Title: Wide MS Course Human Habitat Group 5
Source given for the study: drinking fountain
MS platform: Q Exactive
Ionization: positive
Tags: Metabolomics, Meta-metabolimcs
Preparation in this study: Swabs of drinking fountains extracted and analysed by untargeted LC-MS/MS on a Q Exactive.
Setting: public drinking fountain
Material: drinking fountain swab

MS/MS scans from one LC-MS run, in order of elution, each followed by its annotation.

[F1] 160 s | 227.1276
strong (>30%): 125.0961 227.1274 [C12H19O4+ (precursor)]
medium (5-30%): 79.0547 [C6H7+] 81.0704 [C6H9+] 83.0860 [C6H11+] 97.1015 [C7H13+] 107.0857 [C8H11+] 109.1014 [C8H13+] 123.0805 135.0803 151.1115 [C10H15O+ (C2H4O3 lost)] 171.1013 [C9H15O3+ (C3H4O lost)] 189.1118 [C9H17O4+ (C3H2 lost)] 209.1534
Annotation: The ion is C12H19O4+. Estimated probability 1.00.

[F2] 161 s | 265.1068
strong (>30%): 145.0645 [C10H9O+] 173.0594 [C11H9O2+ (C3H8O3 lost)] 205.0855 [C12H13O3+ (C2H4O2 lost)] 217.0855 [C13H13O3+ (CH4O2 lost)]
medium (5-30%): 117.0699 [C9H9+] 146.0678 174.0627 190.0620 [C11H10O3+•] 203.0699 [C12H11O3+ (C2H6O2 lost)] 206.0889 209.1167 [C12H17O3+ (C2O2 lost)] 218.0888 235.0959 [C13H15O4+ (CH2O lost)] 249.1479
Annotation: The ion is C14H17O5+. Estimated probability 1.00.

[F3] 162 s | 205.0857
strong (>30%): 117.0700 [C9H9+ (C3H4O3 lost)] 145.0646 [C10H9O+ (C2H4O2 lost)] 173.0595 [C11H9O2+ (CH4O lost)]
medium (5-30%): 115.0543 [C9H7+ (C3H6O3 lost)] 146.0679 149.0959 155.0601 161.0595 [C10H9O2+ (C2H4O lost)] 163.1115 174.0629 190.0622 [C11H10O3+•] 205.0856 [C12H13O3+ (precursor)]
weak (<5%): 118.0733 163.0750
Annotation: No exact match. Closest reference: Sinapyl alcohol, COc1cc(C=CCO)cc(OC)c1O ([M+H-H2O]+ 193.0859), shifted by +12.0000 (+C). That gives C12H13O3+. The scaffold is a hypothesis. Possibly an in-source product of F2.

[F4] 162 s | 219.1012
strong (>30%): 177.0908 [C11H13O2+ (C2H2O lost)] 189.0908 [C12H13O2+ (CH2O lost)] 219.1015 [C13H15O3+ (precursor)]
medium (5-30%): 123.0805 131.0855 [C10H11+ (C3H4O3 lost)] 135.0803 157.0649 [C11H9O+ (C2H6O2 lost)] 159.0803 [C11H11O+ (C2H4O2 lost)] 161.0959 [C11H13O+ (C2H2O2 lost)] 174.0674 [C11H10O2+•] 175.0748 [C11H11O2+ (C2H4O lost)] 190.0943 201.0907 [C13H13O2+ (H2O lost)] 203.1067
Annotation: The ion is C13H15O3+. Estimated probability 1.00.

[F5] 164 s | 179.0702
strong (>30%): 119.0492 [C8H7O+ (C2H4O2 lost)] 147.0439 [C9H7O2+ coumaroyl acylium] 161.0594 [C10H9O2+ (H2O lost)] 179.0700 [C10H11O3+ (precursor)]
medium (5-30%): 91.0546 [C7H7+ benzyl/tropylium] 95.0495 [C6H7O+ (C4H4O2 lost)] 105.0701 [C8H9+ (C2H2O3 lost)] 123.0441 [C7H7O2+ (piece *c1ccc(O)c(OC)c1)] 133.0647 [C9H9O+ (CH2O2 lost)] 148.0471 162.0628
Annotation: Level 2: Coniferyl aldehyde | C10H10O3 | [M+H]+ | COc1cc(C=CC=O)ccc1O. Compound class: Benzenoids / Phenols.

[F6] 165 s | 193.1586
strong (>30%): 95.0859 [C7H11+ (C6H10O lost)] 107.0858 [C8H11+ (C5H10O lost)] 109.1014 [C8H13+ (C5H8O lost)] 119.0856 [C9H11+ (C4H10O lost)] 133.1011 [C10H13+ (C3H8O lost)] 135.1168 [C10H15+ (C3H6O lost)] 161.0595 175.1479 [C13H19+ (H2O lost)] 193.1585 [C13H21O+ (precursor)]
medium (5-30%): 105.0701 [C8H9+ (C5H12O lost)] 121.1013 133.0648 135.0805 137.0960 [C9H13O+ (C4H8 lost)]
Annotation: The ion is C13H21O+. Estimated probability 1.00.

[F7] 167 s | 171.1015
strong (>30%): 83.0860 [C6H11+ (C3H4O3 lost)] 97.1015 [C7H13+ (C2H2O3 lost)] 125.0961
medium (5-30%): 79.0547 [C6H7+ (C3H8O3 lost)] 81.0704 [C6H9+ (C3H6O3 lost)] 83.0496 [C5H7O+ (C4H8O2 lost)] 93.0702 [C7H9+ (C2H6O3 lost)] 98.1047 107.0857 [C8H11+ (CH2O2 + H2O lost)]
weak (<5%): 84.0892 111.0806 [C7H11O+ (C2H4O2 lost)] 155.1064
Annotation: The ion is C9H15O3+. Estimated probability 1.00.

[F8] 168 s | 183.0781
strong (>30%): 98.9845 [H4O4P+ (C6H12 lost)] 127.0155 [C2H8O4P+ (C4H8 lost)]
medium (5-30%): 95.0495 [C6H7O+ (H9O3P lost)] 123.0441 123.0805 155.0466 [C4H12O4P+ (C2H4 lost)]
weak (<5%): 97.0652 [C6H9O+ (H7O3P lost)] 125.0598 165.0909
Annotation: Triethyl phosphate, CCOP(=O)(OCC)OCC; C6H15O4P, [M+H]+. No standard was run. Likely class: Organic phosphoric acids and derivatives. Estimated probability 0.94.
Possible structures for C6H15O4P [M+H]+ (probability): 0.94 Triethyl phosphate, CCOP(=O)(OCC)OCC | 0.06 none of these

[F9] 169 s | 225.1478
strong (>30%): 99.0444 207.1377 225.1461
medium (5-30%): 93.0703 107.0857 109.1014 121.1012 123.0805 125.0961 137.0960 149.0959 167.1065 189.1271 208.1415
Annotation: Not annotated.

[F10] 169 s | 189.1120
strong (>30%): 83.0860 [C6H11+] 97.1015 [C7H13+ (C2H4O4 lost)] 125.0961 189.1119 [C9H17O4+ (precursor)]
medium (5-30%): 79.0547 [C6H7+] 81.0704 [C6H9+] 93.0703 [C7H9+ (C2H8O4 lost)] 98.1048 107.0858 [C8H11+ (CH6O4 lost)] 126.0994 133.1011 135.0803 153.0908 [C9H13O2+ (2 H2O lost)] 171.1013 [C9H15O3+ (H2O lost)]
Annotation: Likely formula C9H16O4 ([M+H]+, ion C9H17O4+). Likely class: Fatty Acyls. Estimated probability 0.95.
Possible structures for C9H16O4 [M+H]+ (probability): 0.50 Azelaic acid, O=C(O)CCCCCCCC(=O)O | 0.03 3-ethylheptanedioic acid, CCC(CCCC(=O)O)CC(=O)O | 0.03 3,4-dimethylheptanedioic acid, CC(CCC(=O)O)C(C)CC(=O)O | 0.44 none of these

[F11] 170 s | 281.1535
strong (>30%): 107.0494 [C7H7O+] 133.0647 [C9H9O+] 147.0802 [C10H11O+] 187.1115 [C13H15O+ (C6H6O lost)]
medium (5-30%): 99.0444 [C5H7O2+] 108.0526 121.0648 [C8H9O+] 134.0680 161.0958 [C11H13O+] 165.0906 [C10H13O2+] 188.1148 281.1541 [C19H21O2+ (precursor)]
weak (<5%): 145.0646 [C10H9O+] 148.0836
Annotation: The ion is C19H21O2+. Estimated probability 0.98.

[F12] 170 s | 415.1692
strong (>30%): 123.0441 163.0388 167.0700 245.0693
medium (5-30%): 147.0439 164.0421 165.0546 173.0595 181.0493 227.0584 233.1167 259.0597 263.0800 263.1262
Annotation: No annotation.
